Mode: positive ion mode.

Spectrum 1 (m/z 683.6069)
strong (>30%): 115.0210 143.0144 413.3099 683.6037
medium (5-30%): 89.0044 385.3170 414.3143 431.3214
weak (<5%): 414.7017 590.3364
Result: Unassigned. Retention time: 464 s.

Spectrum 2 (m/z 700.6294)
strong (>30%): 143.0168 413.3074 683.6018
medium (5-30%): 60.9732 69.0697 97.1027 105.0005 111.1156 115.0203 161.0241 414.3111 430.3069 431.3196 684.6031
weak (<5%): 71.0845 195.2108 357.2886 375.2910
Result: Unknown. Retention time: 504 s.

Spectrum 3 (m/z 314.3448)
strong (>30%): 62.0604 [C2H8NO+] 87.0444 314.3426 [C20H44NO+ precursor]
medium (5-30%): 83.0857 [C6H11+] 201.0549 296.3279
Result: Ion formula C20H44NO+; adduct and structure open. Confidence 0.97. Retention time: 510 s.

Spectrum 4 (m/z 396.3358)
strong (>30%): 89.0599 [C4H9O2+] 133.0857 [C6H13O3+] 239.1482 [C10H23O6+] 379.3061
medium (5-30%): 71.0840 85.1020
weak (<5%): 90.0631 134.0941 141.1628 [C10H21+] 177.0571 177.1104 211.1438 380.3023
Result: Ion C20H46NO6+, likely [M+NH4]+ of C20H42O6; structure open. Likely class: Organooxygen compounds. Confidence 0.95. Retention time: 500 s.
Candidates for C20H42O6 [M+NH4]+, with the chance of each: 2-[2-[2-[2-(2-decoxyethoxy)ethoxy]ethoxy]ethoxy]ethanol, CCCCCCCCCCOCCOCCOCCOCCOCCO (52%) | CCCCC(C)CCCCOCCOCCOCCOCCOCCO (6%) | CCCCCCC(C)CCOCCOCCOCCOCCOCCO (5%) | CC(C)CCCCCCCOCCOCCOCCOCCOCCO (4%) | CCCCCC(C)CCCOCCOCCOCCOCCOCCO (4%) | not listed (29%)

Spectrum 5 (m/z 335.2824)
strong (>30%): 89.0590
medium (5-30%): 67.0541 [C5H7+] 85.1025 107.0685 119.0848 [C9H11+] 127.0532 133.0849 195.1257 211.0745
Result: Ion C18H39O5+, likely [M+H]+ of C18H38O5; structure open. Confidence 0.95. Retention time: 501 s.
Candidates for C18H38O5 [M+H]+, with the chance of each: 2-[2-[2-(2-decoxyethoxy)ethoxy]ethoxy]ethanol, CCCCCCCCCCOCCOCCOCCOCCO (25%) | 2-[2-[2-[2-(8-methylnonoxy)ethoxy]ethoxy]ethoxy]ethanol, CC(C)CCCCCCCOCCOCCOCCOCCO (4%) | 2-[2-[2-[2-(3-methylnonoxy)ethoxy]ethoxy]ethoxy]ethanol, CCCCCCC(C)CCOCCOCCOCCOCCO (3%) | not listed (68%)

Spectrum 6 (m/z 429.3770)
strong (>30%): 165.0902 [C10H13O2+] 429.3727 [C29H49O2+ precursor]
medium (5-30%): 69.0696 [C5H9+] 83.0859 [C6H11+] 105.0688 [C8H9+] 107.0849 [C8H11+] 149.0954 [C10H13O+] 163.1101 166.0917 177.0877 191.1074 201.1256 205.1232 219.1355 233.1525 [C15H21O2+] 247.1683 [C16H23O2+] 318.2471 342.0118
Result: Ion formula C29H49O2+; adduct and structure open. Confidence 0.98. Retention time: 481 s.

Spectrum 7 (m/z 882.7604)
strong (>30%): 121.1008 [C9H13+] 245.2253 [C18H29+] 585.4800 587.5007 [C38H67O4+] 597.4867 [C39H65O4+] 599.4980 623.5018 [C41H67O4+]
medium (5-30%): 91.0538 [C7H7+] 135.1167 [C10H15+] 148.1181 197.0793 249.2188 251.2379 313.2706 562.4886 583.4668 588.5056 865.7267 [C56H97O6+ (loss of NH3)]
Result: Lipid: TG 53:6 (C56H96O6, [M+NH4]+). Sum composition; the individual chains are not resolved. Retention time: 462 s.

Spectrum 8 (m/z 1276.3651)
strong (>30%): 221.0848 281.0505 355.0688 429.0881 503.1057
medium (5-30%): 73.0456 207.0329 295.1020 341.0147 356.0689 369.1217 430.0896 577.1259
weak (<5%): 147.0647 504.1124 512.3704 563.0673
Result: No confident match or formula. Retention time: 458 s.

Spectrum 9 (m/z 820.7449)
strong (>30%): 523.4704 [C33H63O4+] 547.4714 [C35H63O4+] 549.4872 [C35H65O4+] 575.5040
medium (5-30%): 67.0539 [C5H7+] 83.0845 [C6H11+] 123.1155 127.1142 237.2197 285.2477 339.2880 [C21H39O3+] 521.4603 522.4606 524.4682 548.4779 [C35H64O4+•] 550.4934 551.5102 577.5189 [C37H69O4+]
Result: triacylglycerol; TG 48:2; C51H94O6; [M+NH4]+. Sum composition; the individual chains are not resolved. Retention time: 472 s.

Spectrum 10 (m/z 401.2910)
strong (>30%): 401.2876 [C20H42NaO6+ precursor]
medium (5-30%): 87.0431 [C4H7O2+] 91.0537 [C7H7+]
weak (<5%): 76.0765 132.0555 137.0557 139.1178 175.1105 [C12H15O+] 366.2128
Result: Ion C20H42NaO6+, likely [M+Na]+ of C20H42O6; structure open. Likely class: Organooxygen compounds. Another ion of the same compound would help confirm this. Confidence 0.91. Retention time: 530 s.

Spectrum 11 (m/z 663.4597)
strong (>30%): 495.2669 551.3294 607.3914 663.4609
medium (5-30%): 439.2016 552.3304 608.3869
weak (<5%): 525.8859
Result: No annotation. Retention time: 489 s.

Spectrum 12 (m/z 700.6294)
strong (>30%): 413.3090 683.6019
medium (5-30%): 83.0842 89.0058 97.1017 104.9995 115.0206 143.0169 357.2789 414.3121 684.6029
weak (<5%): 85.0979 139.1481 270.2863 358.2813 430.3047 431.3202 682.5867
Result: Unassigned. Retention time: 519 s.

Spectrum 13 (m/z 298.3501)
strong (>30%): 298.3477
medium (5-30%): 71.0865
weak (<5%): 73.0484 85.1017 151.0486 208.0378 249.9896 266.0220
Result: Not annotated. Retention time: 507 s.

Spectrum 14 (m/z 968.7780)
strong (>30%): 623.5037 [C41H67O4+]
medium (5-30%): 105.0704 [C8H9+] 109.1004 [C8H13+] 119.0855 [C9H11+] 121.0996 131.0865 173.1339 197.1272 199.1465 201.1633 [C15H21+] 269.2286 293.2264 [C22H29+] 311.2360 [C22H31O+] 339.2897 624.5063 649.5217 [C46H67NO+•] 695.5034 [C47H67O4+] 968.7721 [C63H102NO6+ precursor]
Result: triacylglycerol; TG 60:12; C63H98O6; [M+NH4]+. Retention time: 460 s.

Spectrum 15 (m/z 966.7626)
strong (>30%): 966.7552 [C63H100NO6+ precursor]
medium (5-30%): 199.1482 [C15H19+] 311.2372 337.2741 621.4869 [C41H65O4+] 622.4943 [C41H66O4+•] 647.5002 [C43H67O4+]
weak (<5%): 93.0706 [C7H9+] 169.1006 [C13H13+] 183.1181 187.1471 [C14H19+] 201.1640 [C15H21+] 211.1454 297.2197 [C21H29O+] 309.2448 [C22H31N+•] 669.4852 [C45H65O4+] 949.7277 [C63H97O6+ (loss of NH3)] 949.7825
Result: Lipid: TG 60:13 (C63H96O6, [M+NH4]+). Only the total of carbons and double bonds is known. Retention time: 449 s.

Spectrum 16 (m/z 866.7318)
strong (>30%): 135.1180 547.4742 [C38H61NO+•] 569.4562 [C37H61O4+] 571.4732 573.4871 [C37H65O4+] 601.5190 [C39H69O4+]
medium (5-30%): 119.0861 [C9H11+] 121.1010 [C9H13+] 133.1009 [C10H13+] 285.2249 521.4561 [C33H61O4+] 567.4384 [C37H59O4+] 593.4590 593.5118 [C37H69O5+] 595.4720 [C39H63O4+] 599.5026 [C39H67O4+] 849.6962 [C55H93O6+ (loss of NH3)] 866.7235 [C55H96NO6+ precursor]
Result: Ion formula C55H96NO6+; adduct and structure open. Confidence 0.98. Retention time: 454 s.

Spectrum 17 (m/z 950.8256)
strong (>30%): 215.1747 267.2097 [C20H27+] 605.5500 [C39H73O4+]
medium (5-30%): 81.0714 201.1645 293.2298 311.2341 357.0721 577.5124 595.4675 649.5209 651.5323 [C43H71O4+] 678.1775
weak (<5%): 312.2381
Result: triacylglycerol; TG 58:7; C61H104O6; [M+NH4]+. Retention time: 481 s.

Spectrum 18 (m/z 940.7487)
strong (>30%): 131.0848 [C10H11+] 267.2109 [C20H27+] 337.2750 [C24H35N+•] 595.4714 [C39H63O4+] 621.4873 [C41H65O4+] 645.4821
medium (5-30%): 79.0536 [C6H7+] 93.0709 97.0640 [C6H9O+] 119.0848 [C9H11+] 123.1167 [C9H15+] 133.1005 [C10H13+] 147.1170 [C11H15+] 161.1322 [C12H17+] 201.1622 339.2840 643.4713 [C43H63O4+] 923.7146
Result: Ion formula C61H98NO6+; adduct and structure open. Confidence 0.97. Retention time: 447 s.

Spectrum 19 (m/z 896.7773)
strong (>30%): 201.1637 [C15H21+] 293.2251 [C22H29+] 551.5027 [C35H67O4+] 577.5215 [C40H67NO+•] 623.4968
medium (5-30%): 83.0855 [C6H11+] 95.0861 [C7H11+] 113.0978 121.1002 [C9H13+] 125.0923 165.1621 211.1494 229.1590 [C16H21O+] 231.2143 239.2206 285.2231 311.2504 597.4828
Result: Ion formula C57H102NO6+; adduct and structure open. Confidence 0.97. Retention time: 474 s.

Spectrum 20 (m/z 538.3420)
strong (>30%): 173.0951 [C12H13O+] 281.1740 [C16H25O4+]
medium (5-30%): 73.0648 [C4H9O+] 100.1112 209.1174 [C12H17O3+] 249.1511 267.1701 521.3109 [C29H45O8+ (loss of NH3)] 521.4410
weak (<5%): 135.0805 [C9H11O+] 223.1346 341.1787 372.2210 381.2058 511.4295 538.3375 [C29H48NO8+ precursor]
Result: Ion C29H48NO8+, likely [M+NH4]+ of C29H44O8; structure open. Confidence 0.94. Retention time: 532 s.
Candidates for C29H44O8 [M+NH4]+, with the chance of each: COCC(C)OCC(O)COc1ccc(C(C)(C)c2ccc(OCC(O)COC(C)COC)cc2)cc1 (in silico) (20%) | not listed (80%)

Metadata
Acquired on: 6560 Q-TOF LC/MS
Study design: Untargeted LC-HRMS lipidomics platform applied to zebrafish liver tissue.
This injection: run type: pooled QC
Project: Lipidomics of zebrafish liver tissues
Repository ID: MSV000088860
